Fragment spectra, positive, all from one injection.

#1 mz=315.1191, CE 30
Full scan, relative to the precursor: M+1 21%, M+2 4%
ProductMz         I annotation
  87.0442       261 C4H7O2+
 162.0790        70
 173.0712        69 C10H9N2O+ (loss of C3H10O6)
 175.0973        58 C8H15O4+ (loss of C5H4N2O3)
 191.0814        79 C10H11N2O2+ (loss of C3H8O5)
 193.0972        60 C10H13N2O2+ (loss of C3H6O5)
 211.0716        62 C9H11N2O4+ (loss of C4H8O3)
 219.0766       160 C11H11N2O3+ (loss of C2H8O4)
 237.0872        60 C11H13N2O4+ (loss of C2H6O3)
 239.1035       138 C11H15N2O4+ (loss of C2H4O3)
 265.0825       999 C12H13N2O5+ (loss of CH6O2)
 266.0845        59
 285.1088       103 C12H17N2O6+ (loss of CH2O)
 315.1192       494 C13H19N2O7+ precursor
Best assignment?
Likely formula C13H18N2O7 ([M+H]+, ion C13H19N2O7+). Likely class: Carboxylic acids and derivatives. (p = 0.95). tR 4.5 min.
Candidates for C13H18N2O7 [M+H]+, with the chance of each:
- COC1=C(NC(CO)C(=O)O)C=C(CO)CC1=NCC(=O)O (in silico): 0.11
- not listed: 0.89

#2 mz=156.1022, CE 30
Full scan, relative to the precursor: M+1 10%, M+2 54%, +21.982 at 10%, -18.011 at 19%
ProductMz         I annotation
  55.0547       112 C4H7+ (loss of C4H7NO2)
  69.0704       247 C5H9+ (loss of C3H5NO2)
  86.0602       219 C4H8NO+ (loss of C4H6O)
  95.0858        69 C7H11+ (loss of CH3NO2)
  97.0649       118 C6H9O+ (loss of C2H5NO)
 110.0967       216 C7H12N+ (loss of CH2O2)
 111.0805        82 C7H11O+ (loss of CH3NO)
 112.0757        70 C6H10NO+ (loss of C2H4O)
 115.9642       105
 128.1070       157 C7H14NO+ (loss of CO)
 138.0911       211 C8H12NO+ (loss of H2O)
 156.1020       999 C8H14NO2+ precursor
Best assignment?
Composition C8H14NO2+; not identified further. (p = 1.00). tR 5.0 min.

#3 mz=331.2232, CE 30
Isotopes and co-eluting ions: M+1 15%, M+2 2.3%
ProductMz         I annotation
  84.0810       999 C5H10N+
  98.9843       274
 130.0863       650 C6H12NO2+
 268.1907       191 C15H26NO3+ (loss of CH5NO2)
 331.2231       854 C16H31N2O5+ precursor
Best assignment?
Likely formula C16H30N2O5 ([M+H]+, ion C16H31N2O5+). Likely class: Carboxylic acids and derivatives. (p = 0.94). tR 4.9 min.
Candidates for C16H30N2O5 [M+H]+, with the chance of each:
- NC(CCCCNC(=O)CCCCCCCCC(=O)O)C(=O)O (in silico): 0.12
- NCCCCC(NC(=O)CCCCCCCCC(=O)O)C(=O)O (in silico): 0.07
- not listed: 0.81

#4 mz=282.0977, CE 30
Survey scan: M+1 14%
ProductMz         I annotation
  89.0599       999 C4H9O2+ (loss of C9H7NO4)
 133.0860       451
 136.0758       149 C8H10NO+ (loss of C5H6O5)
 165.0549        45 C9H9O3+ (loss of C4H7NO3)
 177.1123       111
 182.0816        41 C9H12NO3+ (loss of C4H4O3)
 218.0817        51 C12H12NO3+ (loss of CH2O2 + H2O)
Best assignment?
Likely formula C13H15NO6 ([M+H]+, ion C13H16NO6+). Likely class: Carboxylic acids and derivatives. (p = 0.91). tR 4.9 min.
Candidates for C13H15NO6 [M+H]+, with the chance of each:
- O=C(O)CCC(=O)NC(Cc1ccc(O)cc1)C(=O)O: 0.28
- not listed: 0.72

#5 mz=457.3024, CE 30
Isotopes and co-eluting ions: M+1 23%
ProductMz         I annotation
  70.0658       120  C4H8N+
  86.0967       477 C5H12N+
 116.0708       931 C5H10NO2+
 146.0605        54 C9H8NO+
 188.0708       296 C11H10NO2+
 205.0974       174 C11H13N2O2+
 229.1552       999 C11H21N2O3+
 230.1582        48
Annotation?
Composition C22H41N4O6+; not identified further. (p = 0.98). tR 4.5 min.

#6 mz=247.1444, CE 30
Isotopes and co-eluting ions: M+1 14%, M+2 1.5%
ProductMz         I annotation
  60.0814       542 C3H10N+ protonated trimethylamine
  86.0967        62
 144.0808        78 C10H10N+ (loss of C4H9NO2)
 146.0602       469 C9H8NO+ (loss of C5H11NO)
 188.0708       999 C11H10NO2+ (loss of C3H9N)
 189.0744        56
 247.1441        45 C14H19N2O2+ precursor
Which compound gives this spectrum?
Level 2: Hypaphorine | C14H18N2O2 | [M+H]+ | O=C([O-])C(Cc1c[nH]c2ccccc12)[N+](C)(C)C. tR 4.4 min.

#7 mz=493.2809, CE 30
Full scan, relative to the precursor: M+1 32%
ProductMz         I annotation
  60.0814       610 C3H10N+
 146.0601       191 C9H8NO+
 188.0707       999 C11H10NO2+
 189.0749        59
 247.1443       916 C14H19N2O2+
 248.1464        54
 493.2826        92 C28H37N4O4+ precursor
What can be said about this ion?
Composition C28H37N4O4+; not identified further. (p = 0.97). tR 5.1 min.

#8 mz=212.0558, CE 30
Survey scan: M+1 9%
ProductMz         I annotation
 120.0444        99 C7H6NO+ (loss of C2H4O4)
 138.0551       392 C7H8NO2+ (loss of C2H2O3)
 148.0393        75 C8H6NO2+ (loss of CH2O2 + H2O)
 166.0503       999 C8H8NO3+ (loss of CH2O2)
 167.0532        48
 184.0607        44 C8H10NO4+ (loss of CO)
 194.0446        70 C9H8NO4+ (loss of H2O)
 212.0560       464 C9H10NO5+ precursor
What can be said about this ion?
Likely formula C9H9NO5 ([M+H]+, ion C9H10NO5+). Likely class: Carboxylic acids and derivatives. (p = 0.86). tR 4.3 min.
Candidates, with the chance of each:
- Betalamic acid, O=CC=C1C=C(C(=O)O)NC(C(=O)O)C1 as [M+H]+: 0.30
- O=C(O)C(=O)C=CC1=CNC(C(=O)O)C1 as [M+H]+: 0.21
- 5-(L-alanin-3-yl)-2-hydroxy-cis,cis-muconate 6-semialdehyde, NC(CC(C=O)=CC=C(O)C(=O)O)C(=O)O as [M+H-H2O]+: 0.07
- not listed: 0.42

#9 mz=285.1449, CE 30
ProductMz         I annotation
  57.0707       265   C4H9+
  70.0657       281  C4H8N+
  71.0862       311  C5H11+
  85.1015       205  C6H13+
  89.0597       625 C4H9O2+ (loss of C9H12N2O3)
  90.0633       203
  91.0640       160
 127.0870       177 C6H11N2O+ (loss of C7H10O4)
 133.0862       291 C6H13O3+ (loss of C7H8N2O2)
 159.1385       265 C9H19O2+ (loss of C4H2N2O3)
 189.1026       247 C11H13N2O+ (loss of C2H8O4)
 235.1080       999 C12H15N2O3+ (loss of CH6O2)
 255.1334       199 C12H19N2O4+ (loss of CH2O)
 285.1461       708 C13H21N2O5+ precursor
Which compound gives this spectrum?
Composition C13H21N2O5+; not identified further. Another ion of the same compound would help confirm this. (p = 0.98). tR 5.1 min.

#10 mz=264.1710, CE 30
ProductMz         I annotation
  70.0656       207 C4H8N+ (loss of C10H14N2O2)
  71.0690        69
 116.0706       999 C5H10NO2+ (loss of C9H12N2)
 117.0741       498
 120.0809       601 C8H10N+ (loss of C6H12N2O2)
 121.0842       772
 160.0758       748 C10H10NO+ (loss of C4H12N2O)
 219.1128       354 C12H15N2O2+ (loss of C2H7N)
 264.1680        57 C14H22N3O2+ precursor
What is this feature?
Composition C14H22N3O2+; not identified further. Another ion of the same compound would help confirm this. (p = 0.95). tR 5.3 min.

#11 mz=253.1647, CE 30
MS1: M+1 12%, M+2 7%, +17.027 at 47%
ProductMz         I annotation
  59.0497       162 C3H7O+ (loss of C8H18O5)
  89.0598       999 C4H9O2+ (loss of C7H16O4)
  98.9842       339
 103.0391        67 C4H7O3+ (loss of C7H18O3)
 107.0703        64 C4H11O3+ (loss of C7H14O3)
 117.0547       326 C5H9O3+ (loss of C6H16O3)
 133.0859       272 C6H13O3+ (loss of C5H12O3)
 177.1126        93 C8H17O4+ (loss of C3H8O2)
 195.1230       172 C8H19O5+ (loss of C3H6O)
Which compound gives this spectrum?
Likely formula C11H24O6 ([M+H]+, ion C11H25O6+). Likely class: Organooxygen compounds. (p = 0.99). tR 5.1 min.

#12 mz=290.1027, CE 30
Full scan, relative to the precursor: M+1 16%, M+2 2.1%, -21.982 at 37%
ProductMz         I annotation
  55.0186       153  C3H3O+
 142.0500        70 C6H8NO3+ (loss of C9H8O2)
 190.0864        87 C11H12NO2+ (loss of C4H4O3)
 236.0921       999 C12H14NO4+ (loss of C3H2O)
 272.0922        55 C15H14NO4+ (loss of H2O)
 290.1020       141 C15H16NO5+ precursor
What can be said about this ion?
Best ion formula, uncertain: C15H16NO5+. (p = 0.51). tR 4.9 min.

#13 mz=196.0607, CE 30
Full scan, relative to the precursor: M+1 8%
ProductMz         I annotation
  84.0811        67
 110.0602       215 C6H8NO+ (loss of C3H2O3)
 134.0967       107
 136.0393       999 C7H6NO2+ (loss of C2H4O2)
 154.0500       932 C7H8NO3+ (loss of C2H2O)
 178.0497       189 C9H8NO3+ (loss of H2O)
 196.0611       170 C9H10NO4+ precursor
Identity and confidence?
Likely formula C9H9NO4 ([M+H]+, ion C9H10NO4+). (p = 0.98). tR 5.0 min.
Candidates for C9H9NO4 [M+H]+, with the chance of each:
- 3-Acetamido-4-hydroxybenzoic acid, CC(=O)Nc1cc(C(=O)O)ccc1O: 0.33
- 4-acetamido-3-hydroxybenzoic acid, CC(=O)Nc1ccc(C(=O)O)cc1O: 0.04
- not listed: 0.63

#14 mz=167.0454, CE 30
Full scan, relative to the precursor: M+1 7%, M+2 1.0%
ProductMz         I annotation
 140.0344       999 C6H6NO3+ (loss of HCN)
 167.0454       939 C7H7N2O3+ precursor
Best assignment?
Composition C7H7N2O3+; not identified further. Likely class: Pyridines and derivatives. (p = 1.00). tR 4.0 min.

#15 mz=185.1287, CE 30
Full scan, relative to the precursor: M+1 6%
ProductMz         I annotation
  55.0549       112 C4H7+ (loss of C5H10N2O2)
  83.0858       345 C6H11+ (loss of C3H6N2O2)
 117.9801        67
 126.0549        51 C6H8NO2+ (loss of C3H9N)
 126.0914       999 C7H12NO+ (loss of C2H5NO)
 127.0947        42
 168.1022        59 C9H14NO2+ (loss of NH3)
 185.1286       265 C9H17N2O2+ precursor
What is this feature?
Composition C9H17N2O2+; not identified further. (p = 0.94). tR 5.4 min.

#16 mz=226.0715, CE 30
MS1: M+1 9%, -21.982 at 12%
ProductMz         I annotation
  69.0958        41
  71.0134        75 C3H3O2+ (loss of C7H9NO3)
  89.0234       124 C3H5O3+ (loss of C7H7NO2)
 110.0602       999 C6H8NO+ (loss of C4H4O4)
 114.0914       194
 136.0392        93 C7H6NO2+ (loss of C3H6O3)
 165.0662        46
 180.0655       129 C9H10NO3+ (loss of CH2O2)
 211.0714       112
 226.0717        44 C10H12NO5+ precursor
What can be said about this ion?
Likely formula C10H11NO5 ([M+H]+, ion C10H12NO5+). (p = 0.96). tR 4.8 min.
Candidates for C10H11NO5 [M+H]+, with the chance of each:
- O=C(CC(O)C(=O)O)Nc1ccccc1O (in silico): 0.11
- not listed: 0.89

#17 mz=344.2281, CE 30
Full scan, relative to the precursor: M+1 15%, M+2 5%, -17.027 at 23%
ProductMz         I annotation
  70.0656        82
  86.0967        79
  89.0598       999 C4H9O2+
 116.0706       388
 133.0859       573 C6H13O3+
 177.1122       150 C8H17O4+ (loss of C6H17NO4)
 201.1232       111
 327.2016       830 C14H31O8+ (loss of NH3)
 328.2055        41
What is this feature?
Composition C14H34NO8+; not identified further. Likely class: Organooxygen compounds. (p = 1.00). tR 5.3 min.

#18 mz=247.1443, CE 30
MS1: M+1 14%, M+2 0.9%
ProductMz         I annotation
  60.0814       572 C3H10N+ protonated trimethylamine
 144.0809        74 C10H10N+ (loss of C4H9NO2)
 146.0602       428 C9H8NO+ (loss of C5H11NO)
 188.0707       999 C11H10NO2+ (loss of C3H9N)
 189.0740        48
 219.1131        53
 247.1445        46 C14H19N2O2+ precursor
Identity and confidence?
[M+H]+, C14H18N2O2, C[N+](C)(C)C(Cc1c[nH]c2ccccc12)C(=O)[O-], Hypaphorine [level 2]. tR 5.2 min.

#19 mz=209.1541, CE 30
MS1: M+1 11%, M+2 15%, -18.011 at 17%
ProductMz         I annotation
  55.0550        92 C4H7+ (loss of C9H14O2)
  69.0341       367 C4H5O+ (loss of C9H16O)
  81.0339        83 C5H5O+ (loss of C8H16O)
  81.0702        93 C6H9+ (loss of C7H12O2)
  83.0858        92 C6H11+ (loss of C7H10O2)
  89.0601       102
  93.0700       189 C7H9+ (loss of C6H12O2)
 107.0856       173 C8H11+ (loss of C5H10O2)
 109.0649       105 C7H9O+ (loss of C6H12O)
 121.1016       230 C9H13+ (loss of C4H8O2)
 149.0963       122 C10H13O+ (loss of C3H8O)
 187.0080       126
 191.1431       999 C13H19O+ (loss of H2O)
 209.1540       581 C13H21O2+ precursor
What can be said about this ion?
Composition C13H21O2+; not identified further. (p = 1.00). tR 5.0 min.

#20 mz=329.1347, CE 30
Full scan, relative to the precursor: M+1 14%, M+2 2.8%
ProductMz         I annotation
  98.9843       498
 174.9925        95
 176.0947       109 C10H12N2O+•
 187.0867        76 C11H11N2O+ (loss of C3H10O6)
 189.1027        83 C11H13N2O+ (loss of C3H8O6)
 205.0970        90 C11H13N2O2+ (loss of C3H8O5)
 211.0715       105 C9H11N2O4+ (loss of C5H10O3)
 233.0924       206 C12H13N2O3+ (loss of C2H8O4)
 235.1075        76 C12H15N2O3+ (loss of C2H6O4)
 253.1192       106 C12H17N2O4+ (loss of C2H4O3)
 279.0980       999 C13H15N2O5+ (loss of CH6O2)
 283.1300        61 C13H19N2O5+ (loss of CH2O2)
 299.1248        88 C13H19N2O6+ (loss of CH2O)
 329.1349       759 C14H21N2O7+ precursor
Annotation?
Likely formula C14H20N2O7 ([M+H]+, ion C14H21N2O7+). (p = 0.93). tR 4.8 min.
Candidates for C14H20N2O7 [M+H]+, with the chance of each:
- CC=C(NC1=C(OC)C(=NCC(=O)O)CC(O)(CO)C1)C(=O)O: 0.21
- COC1=C(NC(C(=O)O)C(C)O)C=C(CO)CC1=NCC(=O)O (in silico): 0.07
- not listed: 0.72

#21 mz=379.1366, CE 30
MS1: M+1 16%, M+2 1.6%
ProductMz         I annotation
  70.0657        49  C4H8N+
 204.0883       126 C9H10N5O+ (loss of C6H9NO5)
 216.0884       944 C10H10N5O+ (loss of C5H9NO5)
 217.0922        46
 230.1045        93 C11H12N5O+ (loss of C4H7NO5)
 240.0879       180
 242.1037        48 C12H12N5O+ (loss of C3H7NO5)
 246.0990       133 C11H12N5O2+ (loss of C4H7NO4)
 258.0987        70 C12H12N5O2+ (loss of C3H7NO4)
 286.0939       492 C13H12N5O3+ (loss of C2H7NO3)
 333.1309        39 C14H17N6O4+ (loss of CH2O2)
 347.1102        39 C14H15N6O5+ (loss of CH4O)
 379.1365       999 C15H19N6O6+ precursor
What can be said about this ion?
Likely formula C15H18N6O6 ([M+H]+, ion C15H19N6O6+). (p = 0.91). tR 4.9 min.
Candidates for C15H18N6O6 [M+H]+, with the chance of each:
- COC(=O)NC(C(=O)O)C(O)Cc1c(C)nc2n(C)c3nc[nH]c3c(=O)n12 (in silico): 0.22
- not listed: 0.78

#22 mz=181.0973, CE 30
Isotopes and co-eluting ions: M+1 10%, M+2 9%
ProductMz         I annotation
 154.0499       575
 165.0659       117 C8H9N2O2+ (loss of CH4)
 166.0737       999 C8H10N2O2+•
 181.0972       465 C9H13N2O2+ precursor
Best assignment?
Composition C9H13N2O2+; not identified further. (p = 0.99). tR 5.4 min.

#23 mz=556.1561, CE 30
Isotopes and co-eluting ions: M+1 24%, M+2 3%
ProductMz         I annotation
  81.0339       127  C5H5O+
 136.0620       999 C5H6N5+
 556.1564        59 C20H27N7O10P+ precursor
What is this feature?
Composition C20H27N7O10P+; not identified further. (p = 0.97). tR 3.9 min.

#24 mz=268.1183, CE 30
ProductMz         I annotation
  86.0603       999 C4H8NO+ (loss of C9H10O4)
  87.0442       113 C4H7O2+ (loss of C9H11NO3)
 101.0598       170 C5H9O2+ (loss of C8H9NO3)
 104.0707       230 C4H10NO2+ (loss of C9H8O3)
 117.0546        47 C5H9O3+ (loss of C8H9NO2)
 123.0442       405 C7H7O2+ (loss of C6H11NO3)
 165.0548       317 C9H9O3+ (loss of C4H9NO2)
 223.1193        82
 268.1179       103 C13H18NO5+ precursor
Best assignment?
Likely formula C13H17NO5 ([M+H]+, ion C13H18NO5+). Likely class: Carboxylic acids and derivatives. (p = 0.98). tR 5.0 min.
Candidates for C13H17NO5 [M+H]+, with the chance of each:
- O=C(O)CCCNC(=O)CCc1ccc(O)c(O)c1 (in silico): 0.22
- not listed: 0.78

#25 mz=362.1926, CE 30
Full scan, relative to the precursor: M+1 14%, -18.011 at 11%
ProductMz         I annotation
  74.0608       270 C3H8NO+
  84.0449       154 C4H6NO+
  86.0967       999 C5H12N+
 102.0553       343 C4H8NO2+
 120.0656       945 C4H10NO3+
 166.8260        87
 197.1291       522 C10H17N2O2+ (loss of C5H11NO5)
 215.1398       872 C10H19N2O3+ (loss of C5H9NO4)
 225.1228       127 C11H17N2O3+ (loss of C4H11NO4)
 243.1346       419 C11H19N2O4+ (loss of C4H9NO3)
 319.1533        84
 326.1710       459 C15H24N3O5+ (loss of 2 H2O)
 344.1825       123 C15H26N3O6+ (loss of H2O)
 362.1893        86 C15H28N3O7+ precursor
Identity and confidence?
Likely formula C15H27N3O7 ([M+H]+, ion C15H28N3O7+). Likely class: Polypeptides. (p = 0.97). tR 3.3 min.
Candidates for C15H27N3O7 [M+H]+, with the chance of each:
- Ile-Glu-Thr, CCC(C)C(N)C(=O)NC(CCC(=O)O)C(=O)NC(C(=O)O)C(C)O: 0.19
- Leu-Glu-Thr, CC(C)CC(N)C(=O)NC(CCC(=O)O)C(=O)NC(C(=O)O)C(C)O: 0.05
- not listed: 0.76

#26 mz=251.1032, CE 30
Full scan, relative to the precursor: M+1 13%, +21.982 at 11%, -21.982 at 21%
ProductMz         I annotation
  59.0499       134 C3H7O+ (loss of C9H8N2O3)
  86.0968        41
  98.9843       272
 152.0707        75 C8H10NO2+ (loss of C4H5NO2)
 161.0712        64 C9H9N2O+ (loss of C3H6O3)
 163.0869        90 C9H11N2O+ (loss of C3H4O3)
 189.0664        63 C10H9N2O2+ (loss of C2H6O2)
 205.0975       229 C11H13N2O2+ (loss of CH2O2)
 207.0770       398 C10H11N2O3+ (loss of C2H4O)
 221.0935        37
 233.0927       862 C12H13N2O3+ (loss of H2O)
 234.0959        47
 251.1031       999 C12H15N2O4+ precursor
Annotation?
Composition C12H15N2O4+; not identified further. (p = 1.00). tR 4.8 min.

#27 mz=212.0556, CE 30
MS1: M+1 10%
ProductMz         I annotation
 125.0709        92
 156.0660        48 C7H10NO3+ (loss of C2O2)
 184.0607       999 C8H10NO4+ (loss of CO)
 195.0766       113
 212.0558       873 C9H10NO5+ precursor
Best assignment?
Likely formula C9H9NO5 ([M+H]+, ion C9H10NO5+). (p = 0.81). tR 1.9 min.
Candidates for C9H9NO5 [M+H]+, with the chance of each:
- 4-(2-hydroxyethyl)pyridine-2,6-dicarboxylic acid, O=C(O)c1cc(CCO)cc(C(=O)O)n1: 0.22
- O=C(O)c1ccc(CC(O)C(=O)O)cn1 (in silico): 0.11
- not listed: 0.67

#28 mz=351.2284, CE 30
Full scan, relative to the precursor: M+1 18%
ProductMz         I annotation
  71.0144        46
  84.0811       862 C5H10N+
  86.0966        48 C5H12N+
 101.0598        57 C5H9O2+
 120.0810        57 C8H10N+
 130.0865       314 C6H12NO2+
 141.0662        47 C6H9N2O2+
 204.1386       283 C13H18NO+ (loss of C6H13NO3)
 222.1493       515 C13H20NO2+ (loss of C6H11NO2)
 249.0859        41
 306.2054        51 C18H28NO3+ (loss of CH3NO)
 351.2282       999 C19H31N2O4+ precursor
Which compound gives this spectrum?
Formula only (level 4): C19H30N2O4, [M+H]+. tR 5.0 min.

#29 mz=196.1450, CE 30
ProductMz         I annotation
  57.0707        45 C4H9+ (loss of C6H9N3O)
  73.0291        89
  86.0971        63 C5H12N+ (loss of C5H6N2O)
  89.0602        52
  95.0605       999 C5H7N2+ (loss of C5H11NO)
 112.0871       707 C5H10N3+ (loss of C5H8O)
 117.0549       179
 136.0761       187 C8H10NO+ (loss of C2H8N2)
 137.0602       102
 178.1342       103 C10H16N3+ (loss of H2O)
 179.0704        44
 196.1448       544 C10H18N3O+ precursor
What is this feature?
Likely formula C10H17N3O ([M+H]+, ion C10H18N3O+). Likely class: Fatty Acyls. (p = 0.95). tR 3.8 min.

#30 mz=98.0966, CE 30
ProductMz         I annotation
  55.0549       164 C4H7+ (loss of C2H5N)
  56.0502       199 C3H6N+ (loss of C3H6)
  56.9429       118
  57.9355        91
  70.0658       233 C4H8N+ (loss of C2H4)
  72.9378       272
  79.0547       319
  81.0702       940 C6H9+ (loss of NH3)
  87.0042       283
  90.9474       114
  96.0095       108
  98.0965       999 C6H12N+ precursor
Best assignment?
Composition C6H12N+; not identified further. (p = 0.99). tR 5.1 min.

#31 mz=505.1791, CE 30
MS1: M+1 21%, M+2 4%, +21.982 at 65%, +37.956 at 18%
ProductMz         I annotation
 137.0459       999 C5H5N4O+
What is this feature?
Composition C20H25N8O8+; not identified further. Likely class: Purine nucleosides. (p = 0.98). tR 1.7 min.
Candidates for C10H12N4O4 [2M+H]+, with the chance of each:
- Deoxyinosine, O=c1[nH]cnc2c1ncn2C1CC(O)C(CO)O1: 0.30
- not listed: 0.70

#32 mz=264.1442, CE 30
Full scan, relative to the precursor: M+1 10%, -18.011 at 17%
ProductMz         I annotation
  86.0966       271 C5H12N+ (loss of C6H10O6)
  87.1000        43
  88.0395        49
  98.0964        59 C6H12N+ (loss of C5H10O6)
 114.0551        41
 131.0579       120
 182.1174       169 C10H16NO2+ (loss of CH6O4)
 200.1282       999 C10H18NO3+ (loss of CH2O2 + H2O)
 218.1392       244 C10H20NO4+ (loss of CH2O2)
 228.1232       456 C11H18NO4+ (loss of 2 H2O)
 246.1341       774 C11H20NO5+ (loss of H2O)
 247.1385        52
 264.1462        59 C11H22NO6+ precursor
Best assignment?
Level 3: related to the [M+H]+ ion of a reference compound, CC(C)(C)C(N)C(=O)OCC(=O)C(O)C(O)C(O)CO, with -CH2O (-30.0106 Da). (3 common, 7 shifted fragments) So [M+H]+ of C11H21NO6. The link is tentative. tR 1.6 min.

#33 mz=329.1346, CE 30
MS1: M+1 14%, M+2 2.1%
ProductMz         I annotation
  98.9842       170
 150.0789        58
 176.0944       118 C10H12N2O+•
 187.0865        81 C11H11N2O+ (loss of C3H10O6)
 189.1022        82 C11H13N2O+ (loss of C3H8O6)
 205.0974        97 C11H13N2O2+ (loss of C3H8O5)
 207.0765        63 C10H11N2O3+ (loss of C4H10O4)
 211.0715       101 C9H11N2O4+ (loss of C5H10O3)
 233.0923       214 C12H13N2O3+ (loss of C2H8O4)
 235.1078        79 C12H15N2O3+ (loss of C2H6O4)
 253.1185        96 C12H17N2O4+ (loss of C2H4O3)
 279.0977       999 C13H15N2O5+ (loss of CH6O2)
 299.1244        96 C13H19N2O6+ (loss of CH2O)
 329.1346       729 C14H21N2O7+ precursor
What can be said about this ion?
Likely formula C14H20N2O7 ([M+H]+, ion C14H21N2O7+). (p = 0.95). tR 5.4 min.
Candidates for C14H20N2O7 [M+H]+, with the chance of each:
- CC=C(NC1=C(OC)C(=NCC(=O)O)CC(O)(CO)C1)C(=O)O: 0.21
- COC1=C(NC(C(=O)O)C(C)O)C=C(CO)CC1=NCC(=O)O (in silico): 0.07
- not listed: 0.72

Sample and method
MS platform: Thermo Scientific Q Exactive Plus
